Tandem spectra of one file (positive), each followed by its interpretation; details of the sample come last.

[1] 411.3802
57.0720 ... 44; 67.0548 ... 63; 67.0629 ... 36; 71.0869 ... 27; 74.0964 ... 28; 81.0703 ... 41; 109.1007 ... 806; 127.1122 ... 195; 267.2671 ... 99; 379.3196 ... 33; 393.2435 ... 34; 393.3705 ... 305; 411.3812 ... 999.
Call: Ion formula C26H51O3+; adduct and structure open. Class: Fatty Acyls. Retention 274 s.
Peak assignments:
  411.3812 = C26H51O3+ (precursor)
  393.3705 = C26H49O2+ loss of H2O
  267.2671 = C18H35O+
  127.1122 = C8H15O+
  109.1007 = C8H13+
  81.0703 = C6H9+
  67.0548 = C5H7+

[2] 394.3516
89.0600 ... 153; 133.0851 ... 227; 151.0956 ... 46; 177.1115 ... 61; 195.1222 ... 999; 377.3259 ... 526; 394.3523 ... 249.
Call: C21H48NO5+; most likely C21H44O5 as [M+NH4]+. No structure assigned. Class: Organooxygen compounds. Retention 127 s.
Possible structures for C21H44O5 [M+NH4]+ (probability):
  2-[2-[2-(2-tridecoxyethoxy)ethoxy]ethoxy]ethanol, CCCCCCCCCCCCCOCCOCCOCCOCCO: 0.26
  2-[2-[2-[2-(11-methyldodecoxy)ethoxy]ethoxy]ethoxy]ethanol, CC(C)CCCCCCCCCCOCCOCCOCCOCCO: 0.03
  not listed: 0.71
Peak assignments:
  394.3523 = C21H48NO5+ (precursor)
  377.3259 = C21H45O5+ loss of NH3
  195.1222 = C8H19O5+
  151.0956 = C6H15O4+

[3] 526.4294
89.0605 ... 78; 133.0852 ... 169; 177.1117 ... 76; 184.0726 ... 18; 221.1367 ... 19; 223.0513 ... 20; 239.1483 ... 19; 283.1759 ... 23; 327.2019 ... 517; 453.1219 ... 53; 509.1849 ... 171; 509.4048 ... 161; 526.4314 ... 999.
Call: C27H60NO8+; most likely C27H56O8 as [M+NH4]+. No structure assigned. Class: Organooxygen compounds. Retention 128 s.
Peak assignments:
  526.4314 = C27H60NO8+ (precursor)
  509.4048 = C27H57O8+ loss of NH3
  327.2019 = C14H31O8+
  283.1759 = C12H27O7+

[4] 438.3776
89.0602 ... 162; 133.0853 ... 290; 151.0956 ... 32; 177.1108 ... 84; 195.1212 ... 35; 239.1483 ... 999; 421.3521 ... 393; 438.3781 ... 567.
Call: C23H52NO6+; most likely C23H48O6 as [M+NH4]+. No structure assigned. Class: Organooxygen compounds. Retention 128 s.
Possible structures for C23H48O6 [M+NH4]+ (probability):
  2-[2-[2-[2-(2-tridecoxyethoxy)ethoxy]ethoxy]ethoxy]ethanol, CCCCCCCCCCCCCOCCOCCOCCOCCOCCO: 0.20
  CCCCCCCCCCCC(C)OCCOCCOCCOCCOCCO (in silico): 0.08
  CC(C)CC(C)CCCC(C)CCOCCOCCOCCOCCOCCO: 0.03
  not listed: 0.69
Peak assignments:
  438.3781 = C23H52NO6+ (precursor)
  421.3521 = C23H49O6+ loss of NH3
  239.1483 = C10H23O6+

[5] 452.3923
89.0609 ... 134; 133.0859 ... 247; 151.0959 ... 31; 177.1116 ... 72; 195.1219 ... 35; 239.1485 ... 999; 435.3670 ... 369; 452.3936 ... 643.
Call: C24H54NO6+; most likely C24H50O6 as [M+NH4]+. No structure assigned. Class: Organooxygen compounds. Retention 153 s.
Possible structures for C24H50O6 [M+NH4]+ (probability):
  CCCCCCCCCCCCCCOCCOCCOCCOCCOCCO: 0.43
  CCCCCCCCCCCCC(C)OCCOCCOCCOCCOCCO (in silico): 0.05
  not listed: 0.52
Peak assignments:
  452.3936 = C24H54NO6+ (precursor)
  435.3670 = C24H51O6+ loss of NH3
  239.1485 = C10H23O6+

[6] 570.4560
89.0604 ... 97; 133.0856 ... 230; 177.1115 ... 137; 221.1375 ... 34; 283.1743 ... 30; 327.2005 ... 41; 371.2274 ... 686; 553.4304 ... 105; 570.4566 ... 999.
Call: C29H64NO9+; most likely C29H60O9 as [M+NH4]+. No structure assigned. Class: Organooxygen compounds. Retention 118 s.
Possible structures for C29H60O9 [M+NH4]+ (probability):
  CCCCCCCCCCCC(C)OCCOCCOCCOCCOCCOCCOCCOCCO: 0.23
  CCCCCCCCCCCCCOCCOCCOCCOCCOCCOCCOCCOCCO: 0.06
  CCCCCCC(CCCCCC)OCCOCCOCCOCCOCCOCCOCCOCCO (in silico): 0.03
  not listed: 0.68
Peak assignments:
  570.4566 = C29H64NO9+ (precursor)
  553.4304 = C29H61O9+ loss of NH3
  371.2274 = C16H35O9+
  327.2005 = C14H31O8+
  283.1743 = C12H27O7+
  221.1375 = C10H21O5+
  177.1115 = C8H17O4+
  133.0856 = C6H13O3+
  89.0604 = C4H9O2+

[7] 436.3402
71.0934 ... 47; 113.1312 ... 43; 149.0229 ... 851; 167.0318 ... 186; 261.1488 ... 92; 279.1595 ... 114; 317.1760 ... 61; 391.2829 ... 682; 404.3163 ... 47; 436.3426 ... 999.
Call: C26H46NO4+; most likely C26H42O4 as [M+NH4]+. No structure assigned. Class: Benzene and substituted derivatives. Retention 245 s.
Peak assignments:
  436.3426 = C26H46NO4+ (precursor)
  404.3163 = C25H42NO3+ loss of CH4O
  391.2829 = C24H39O4+ loss of C2H7N
  279.1595 = C16H23O4+
  149.0229 = C8H5O3+
  113.1312 = C8H17+

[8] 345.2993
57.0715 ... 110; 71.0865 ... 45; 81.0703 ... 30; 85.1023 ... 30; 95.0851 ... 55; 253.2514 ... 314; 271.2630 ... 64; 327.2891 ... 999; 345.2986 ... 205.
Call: Ion formula C20H41O4+; adduct and structure open. Class: Glycerolipids. Retention 189 s.
Peak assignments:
  345.2986 = C20H41O4+ (precursor)
  327.2891 = C20H39O3+ loss of H2O
  271.2630 = C17H35O2+ loss of C3H6O2
  253.2514 = C17H33O+ loss of C3H8O3
  95.0851 = C7H11+

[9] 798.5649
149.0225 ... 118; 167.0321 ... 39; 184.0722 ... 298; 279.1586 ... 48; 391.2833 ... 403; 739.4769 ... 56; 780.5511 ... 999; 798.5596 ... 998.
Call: C44H81NO9P+; most likely C44H80NO9P as [M+H]+. No structure assigned. Class: Glycerophospholipids. Retention 244 s.
Peak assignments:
  798.5596 = C44H81NO9P+ (precursor)
  780.5511 = C44H79NO8P+ loss of H2O
  391.2833 = C24H39O4+
  279.1586 = C16H23O4+
  184.0722 = C5H15NO4P+
  149.0225 = C8H5O3+

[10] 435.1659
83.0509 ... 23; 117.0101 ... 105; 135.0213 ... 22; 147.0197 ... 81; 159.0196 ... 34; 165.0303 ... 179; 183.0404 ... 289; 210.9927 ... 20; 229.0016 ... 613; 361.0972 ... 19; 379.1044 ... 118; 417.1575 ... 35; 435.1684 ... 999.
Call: C19H33O7P2+; most likely C19H32O7P2 as [M+H]+. No structure assigned. Retention 110 s.
Possible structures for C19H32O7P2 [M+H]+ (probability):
  CC(C)(C)c1ccc(OP2OCC(CO)(COP(O)O)CO2)c(C(C)(C)C)c1 (in silico): 0.20
  not listed: 0.80
Peak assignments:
  435.1684 = C19H33O7P2+ (precursor)
  417.1575 = C19H31O6P2+ loss of H2O
  379.1044 = C15H25O7P2+ loss of C4H8
  229.0016 = C5H11O6P2+
  165.0303 = C5H10O4P+
  159.0196 = C6H8O3P+
  147.0197 = C5H8O3P+

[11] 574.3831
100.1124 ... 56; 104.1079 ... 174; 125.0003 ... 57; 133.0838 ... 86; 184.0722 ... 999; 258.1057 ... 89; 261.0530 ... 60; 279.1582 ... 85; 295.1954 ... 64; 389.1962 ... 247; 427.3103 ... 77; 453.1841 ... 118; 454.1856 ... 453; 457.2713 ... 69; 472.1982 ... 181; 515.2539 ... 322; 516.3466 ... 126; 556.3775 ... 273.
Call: [M+H]+ of LPC 22:3, C30H56NO7P (rule-based lipid annotation). Retention 138 s.
Peak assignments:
  556.3775 = C30H55NO6P+ loss of H2O
  457.2713 = C24H42O6P+
  389.1962 = C18H32NO6P+•
  279.1582 = C16H23O4+
  184.0722 = C5H15NO4P+
  125.0003 = C2H6O4P+
  100.1124 = C6H14N+

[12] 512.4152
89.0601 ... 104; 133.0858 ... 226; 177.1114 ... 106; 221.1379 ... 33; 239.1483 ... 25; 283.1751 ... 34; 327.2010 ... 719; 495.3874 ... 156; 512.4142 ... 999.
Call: C26H58NO8+; most likely C26H54O8 as [M+NH4]+. No structure assigned. Class: Organooxygen compounds. Retention 99 s.
Possible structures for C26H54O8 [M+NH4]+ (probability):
  Dodecylheptaglycol, CCCCCCCCCCCCOCCOCCOCCOCCOCCOCCOCCO: 0.18
  CCCCCCCCCCC(C)OCCOCCOCCOCCOCCOCCOCCO (in silico): 0.07
  CCCCCCCC(CCCC)OCCOCCOCCOCCOCCOCCOCCO: 0.06
  not listed: 0.69
Peak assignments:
  512.4142 = C26H58NO8+ (precursor)
  495.3874 = C26H55O8+ loss of NH3
  327.2010 = C14H31O8+
  283.1751 = C12H27O7+
  221.1379 = C10H21O5+
  177.1114 = C8H17O4+
  133.0858 = C6H13O3+
  89.0601 = C4H9O2+

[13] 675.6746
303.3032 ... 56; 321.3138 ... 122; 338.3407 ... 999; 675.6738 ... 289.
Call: Ion formula C44H87N2O2+; adduct and structure open. Class: Fatty Acyls. Retention 272 s.
Peak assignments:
  675.6738 = C44H87N2O2+ (precursor)
  338.3407 = C22H44NO+
  321.3138 = C22H41O+
  303.3032 = C22H39+

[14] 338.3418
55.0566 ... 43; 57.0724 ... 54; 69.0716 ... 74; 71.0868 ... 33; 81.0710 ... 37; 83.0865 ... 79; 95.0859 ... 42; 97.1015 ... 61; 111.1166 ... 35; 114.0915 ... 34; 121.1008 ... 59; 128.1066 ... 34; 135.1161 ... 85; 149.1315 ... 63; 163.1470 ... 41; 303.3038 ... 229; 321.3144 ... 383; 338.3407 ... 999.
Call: Ion formula C22H44NO+; adduct and structure open. Class: Fatty Acyls. Retention 268 s.
Peak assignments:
  338.3407 = C22H44NO+ (precursor)
  321.3144 = C22H41O+ loss of NH3
  303.3038 = C22H39+ loss of H2O + NH3
  163.1470 = C12H19+
  149.1315 = C11H17+
  135.1161 = C10H15+
  128.1066 = C7H14NO+
  121.1008 = C9H13+
  114.0915 = C6H12NO+
  111.1166 = C8H15+
  97.1015 = C7H13+
  95.0859 = C7H11+

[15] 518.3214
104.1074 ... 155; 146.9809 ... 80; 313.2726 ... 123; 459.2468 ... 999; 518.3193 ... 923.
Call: [M+Na]+ of LPC 16:0, C24H50NO7P; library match, given at the level the spectrum supports. The spectrum gives chain length, not branching or attachment site. Belongs to lysophosphatidylcholine. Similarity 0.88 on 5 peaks. Retention 100 s.
Peak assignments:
  518.3193 = C24H50NNaO7P+ (precursor)
  459.2468 = C21H41NaO7P+ loss of C3H9N
  313.2726 = C19H37O3+
  146.9809 = C2H5NaO4P+
  104.1074 = C5H14NO+

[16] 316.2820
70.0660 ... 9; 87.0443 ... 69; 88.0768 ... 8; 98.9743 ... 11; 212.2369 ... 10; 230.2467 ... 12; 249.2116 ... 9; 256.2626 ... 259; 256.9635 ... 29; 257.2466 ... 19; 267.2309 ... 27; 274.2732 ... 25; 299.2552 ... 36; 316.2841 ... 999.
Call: Ion formula C18H38NO3+; adduct and structure open. Retention 123 s.
Possible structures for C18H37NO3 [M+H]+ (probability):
  2-[dodecyl(2-hydroxyethyl)amino]ethyl acetate, CCCCCCCCCCCCN(CCO)CCOC(C)=O: 0.26
  not listed: 0.74
Peak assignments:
  316.2841 = C18H38NO3+ (precursor)
  299.2552 = C18H35O3+ loss of NH3
  274.2732 = C16H36NO2+ loss of C2H2O
  267.2309 = C17H31O2+ loss of CH7NO
  257.2466 = C16H33O2+ loss of C2H5NO
  256.2626 = C16H34NO+ loss of C2H4O2
  230.2467 = C14H32NO+ loss of C4H6O2
  87.0443 = C4H7O2+

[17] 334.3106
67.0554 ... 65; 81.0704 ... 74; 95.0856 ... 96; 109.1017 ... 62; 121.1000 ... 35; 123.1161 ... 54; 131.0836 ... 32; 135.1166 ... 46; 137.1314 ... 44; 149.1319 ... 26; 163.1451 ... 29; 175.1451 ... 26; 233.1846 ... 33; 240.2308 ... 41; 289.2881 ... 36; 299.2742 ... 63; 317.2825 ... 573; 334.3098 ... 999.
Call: Ion formula C22H40NO+; adduct and structure open. Retention 201 s.
Peak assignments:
  334.3098 = C22H40NO+ (precursor)
  317.2825 = C22H37O+ loss of NH3
  299.2742 = C22H35+ loss of H2O + NH3
  289.2881 = C21H37+ loss of CH3NO
  240.2308 = C15H30NO+ loss of C7H10
  149.1319 = C11H17+
  137.1314 = C10H17+
  135.1166 = C10H15+
  123.1161 = C9H15+
  121.1000 = C9H13+
  109.1017 = C8H13+
  95.0856 = C7H11+
  81.0704 = C6H9+

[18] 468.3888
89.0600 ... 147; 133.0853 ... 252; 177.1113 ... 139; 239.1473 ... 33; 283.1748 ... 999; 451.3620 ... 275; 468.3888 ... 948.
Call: C24H54NO7+; most likely C24H50O7 as [M+NH4]+. No structure assigned. Class: Organooxygen compounds. Retention 99 s.
Possible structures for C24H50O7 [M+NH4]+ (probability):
  Hexaethylene glycol monododecyl ether, CCCCCCCCCCCCOCCOCCOCCOCCOCCOCCO: 0.45
  CCCCCCCCCCC(C)OCCOCCOCCOCCOCCOCCO (in silico): 0.04
  CCCCCCCC(CCCC)OCCOCCOCCOCCOCCOCCO: 0.03
  not listed: 0.48
Peak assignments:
  468.3888 = C24H54NO7+ (precursor)
  451.3620 = C24H51O7+ loss of NH3
  283.1748 = C12H27O7+

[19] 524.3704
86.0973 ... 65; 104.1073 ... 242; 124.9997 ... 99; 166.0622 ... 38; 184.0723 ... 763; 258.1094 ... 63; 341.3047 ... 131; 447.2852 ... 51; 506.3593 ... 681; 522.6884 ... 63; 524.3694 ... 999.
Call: lysophosphatidylcholine; LPC 18:0; C26H54NO7P; [M+H]+. Retention 146 s.
Peak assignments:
  524.3694 = C26H55NO7P+ (precursor)
  506.3593 = C26H53NO6P+ loss of H2O
  447.2852 = C23H44O6P+ loss of C3H11NO
  341.3047 = C21H41O3+
  258.1094 = C8H21NO6P+
  184.0723 = C5H15NO4P+
  166.0622 = C5H13NO3P+
  124.9997 = C2H6O4P+
  104.1073 = C5H14NO+

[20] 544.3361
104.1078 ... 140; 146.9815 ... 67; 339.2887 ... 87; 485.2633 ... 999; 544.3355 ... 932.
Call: C26H52NNaO7P+; most likely C26H52NO7P as [M+Na]+. No structure assigned. Class: Glycerophospholipids. Retention 112 s.
Peak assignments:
  544.3355 = C26H52NNaO7P+ (precursor)
  485.2633 = C23H43NaO7P+ loss of C3H9N
  339.2887 = C21H39O3+
  146.9815 = C2H5NaO4P+

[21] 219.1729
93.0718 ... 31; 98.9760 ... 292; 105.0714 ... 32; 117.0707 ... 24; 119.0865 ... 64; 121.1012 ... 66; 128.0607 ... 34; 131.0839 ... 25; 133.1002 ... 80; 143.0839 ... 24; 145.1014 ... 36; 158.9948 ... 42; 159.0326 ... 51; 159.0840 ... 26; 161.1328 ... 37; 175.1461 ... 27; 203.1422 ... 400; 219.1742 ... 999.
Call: Ion formula C15H23O+; adduct and structure open. Retention 152 s.
Possible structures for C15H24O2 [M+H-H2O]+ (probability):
  3,5-Di-tert-butyl-4-hydroxybenzyl alcohol, CC(C)(C)c1cc(CO)cc(C(C)(C)C)c1O: 0.30
  not listed: 0.70
Peak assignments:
  219.1742 = C15H23O+ (precursor)
  203.1422 = C14H19O+ loss of CH4
  161.1328 = C12H17+ loss of C3H6O
  145.1014 = C11H13+ loss of C4H10O
  133.1002 = C10H13+ loss of C5H10O
  121.1012 = C9H13+ loss of C6H10O

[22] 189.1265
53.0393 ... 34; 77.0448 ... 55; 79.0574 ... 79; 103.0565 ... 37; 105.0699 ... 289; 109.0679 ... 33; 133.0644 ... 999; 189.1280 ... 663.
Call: Ion formula C13H17O+; adduct and structure open. Retention 96 s.
Possible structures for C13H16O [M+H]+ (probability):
  1-(4-ethylphenyl)-3-methylbut-2-en-1-one, CCc1ccc(C(=O)C=C(C)C)cc1: 0.12
  not listed: 0.88
Peak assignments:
  189.1280 = C13H17O+ (precursor)
  133.0644 = C9H9O+ loss of C4H8
  105.0699 = C8H9+ loss of C5H8O

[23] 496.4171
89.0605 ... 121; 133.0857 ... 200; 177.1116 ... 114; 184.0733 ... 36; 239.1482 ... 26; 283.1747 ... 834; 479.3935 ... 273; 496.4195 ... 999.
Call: C26H58NO7+; most likely C26H54O7 as [M+NH4]+. No structure assigned. Class: Organooxygen compounds. Retention 153 s.
Possible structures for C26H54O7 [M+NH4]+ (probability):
  3,6,9,12,15,18-Hexaoxadotriacontan-1-ol, CCCCCCCCCCCCCCOCCOCCOCCOCCOCCOCCO: 0.30
  CCCCCCCCCCCCC(C)OCCOCCOCCOCCOCCOCCO (in silico): 0.07
  not listed: 0.63
Peak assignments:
  496.4195 = C26H58NO7+ (precursor)
  479.3935 = C26H55O7+ loss of NH3
  283.1747 = C12H27O7+

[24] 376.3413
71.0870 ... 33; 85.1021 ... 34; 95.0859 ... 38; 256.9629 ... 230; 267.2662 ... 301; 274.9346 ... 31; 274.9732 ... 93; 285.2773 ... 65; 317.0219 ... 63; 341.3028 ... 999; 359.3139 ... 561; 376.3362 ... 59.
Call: C21H46NO4+; most likely C21H42O4 as [M+NH4]+. No structure assigned. Retention 225 s.
Peak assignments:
  359.3139 = C21H43O4+ loss of NH3
  341.3028 = C21H41O3+ loss of H2O + NH3
  285.2773 = C18H37O2+ loss of C3H9NO2
  267.2662 = C18H35O+

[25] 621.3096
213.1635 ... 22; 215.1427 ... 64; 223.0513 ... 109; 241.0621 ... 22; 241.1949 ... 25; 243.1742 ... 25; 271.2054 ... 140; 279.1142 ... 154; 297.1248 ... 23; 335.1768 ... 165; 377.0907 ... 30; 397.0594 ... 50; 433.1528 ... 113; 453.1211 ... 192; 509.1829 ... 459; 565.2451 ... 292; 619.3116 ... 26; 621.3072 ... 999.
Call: C33H51O7P2+; most likely C33H50O7P2 as [M+H]+. No structure assigned. Retention 281 s.
Possible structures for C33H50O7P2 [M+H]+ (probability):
  CC(C)(C)c1ccc(OP2OCC3(CO2)COP(=O)(Oc2ccc(C(C)(C)C)cc2C(C)(C)C)OC3)c(C(C)(C)C)c1: 0.30
  CC(C)(C)c1ccc(OP2(=O)OCC3(CO2)COP(=O)(c2ccc(C(C)(C)C)cc2C(C)(C)C)OC3)c(C(C)(C)C)c1 (in silico): 0.04
  not listed: 0.66
Peak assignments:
  621.3072 = C33H51O7P2+ (precursor)
  565.2451 = C29H43O7P2+ loss of C4H8
  509.1829 = C25H35O7P2+
  453.1211 = C21H27O7P2+
  433.1528 = C19H31O7P2+
  397.0594 = C17H19O7P2+
  377.0907 = C15H23O7P2+
  271.2054 = C19H27O+
  243.1742 = C17H23O+
  241.1949 = C18H25+
  241.0621 = C11H14O4P+
  223.0513 = C11H12O3P+
  215.1427 = C15H19O+
  213.1635 = C16H21+

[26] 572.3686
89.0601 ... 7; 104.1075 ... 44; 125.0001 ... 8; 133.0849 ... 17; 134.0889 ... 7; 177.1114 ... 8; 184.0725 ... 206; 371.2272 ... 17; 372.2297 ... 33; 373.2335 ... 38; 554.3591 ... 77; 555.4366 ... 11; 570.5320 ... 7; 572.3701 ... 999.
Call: Lipid: LPC 22:4 (C30H54NO7P, [M+H]+). Double-bond position and branching are not determined. Retention 115 s.
Peak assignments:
  572.3701 = C30H55NO7P+ (precursor)
  554.3591 = C30H53NO6P+ loss of H2O
  373.2335 = C16H38O7P+
  372.2297 = C19H35NO4P+
  184.0725 = C5H15NO4P+
  104.1075 = C5H14NO+

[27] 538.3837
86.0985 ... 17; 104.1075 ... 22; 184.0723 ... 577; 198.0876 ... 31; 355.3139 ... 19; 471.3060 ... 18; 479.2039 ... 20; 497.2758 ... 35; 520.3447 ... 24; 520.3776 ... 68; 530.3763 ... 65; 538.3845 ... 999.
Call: [M+H]+ of LPC 19:0, C27H56NO7P (rule-based lipid annotation). Retention 154 s.
Peak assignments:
  538.3845 = C27H57NO7P+ (precursor)
  520.3776 = C27H55NO6P+ loss of H2O
  198.0876 = C6H17NO4P+
  184.0723 = C5H15NO4P+

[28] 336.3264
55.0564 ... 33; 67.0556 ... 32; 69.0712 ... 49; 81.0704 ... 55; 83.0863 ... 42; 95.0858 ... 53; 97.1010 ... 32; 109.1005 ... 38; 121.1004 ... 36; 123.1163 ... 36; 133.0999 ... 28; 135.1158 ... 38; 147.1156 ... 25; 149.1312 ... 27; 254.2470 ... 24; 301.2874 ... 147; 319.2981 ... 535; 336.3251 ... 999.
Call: Ion formula C22H42NO+; adduct and structure open. Retention 232 s.
Peak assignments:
  336.3251 = C22H42NO+ (precursor)
  319.2981 = C22H39O+ loss of NH3
  301.2874 = C22H37+ loss of H2O + NH3
  254.2470 = C16H32NO+ loss of C6H10
  149.1312 = C11H17+
  147.1156 = C11H15+
  135.1158 = C10H15+
  133.0999 = C10H13+
  123.1163 = C9H15+
  121.1004 = C9H13+
  109.1005 = C8H13+
  97.1010 = C7H13+
  95.0858 = C7H11+
  83.0863 = C6H11+
  81.0704 = C6H9+

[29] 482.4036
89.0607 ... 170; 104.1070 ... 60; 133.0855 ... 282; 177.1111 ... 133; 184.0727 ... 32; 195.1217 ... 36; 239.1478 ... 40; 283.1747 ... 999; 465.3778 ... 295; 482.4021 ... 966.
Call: C25H56NO7+; most likely C25H52O7 as [M+NH4]+. No structure assigned. Class: Organooxygen compounds. Retention 123 s.
Possible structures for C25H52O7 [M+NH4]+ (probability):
  CCCCCCCCCCCCCOCCOCCOCCOCCOCCOCCO: 0.22
  CCCCCCCCCCCC(C)OCCOCCOCCOCCOCCOCCO (in silico): 0.10
  not listed: 0.68
Peak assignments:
  482.4021 = C25H56NO7+ (precursor)
  465.3778 = C25H53O7+ loss of NH3
  283.1747 = C12H27O7+
  239.1478 = C10H23O6+

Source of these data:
Sample origin: Ovis aries
Treatment: gestational BPA
Dose: medium
Material: plasma
Study: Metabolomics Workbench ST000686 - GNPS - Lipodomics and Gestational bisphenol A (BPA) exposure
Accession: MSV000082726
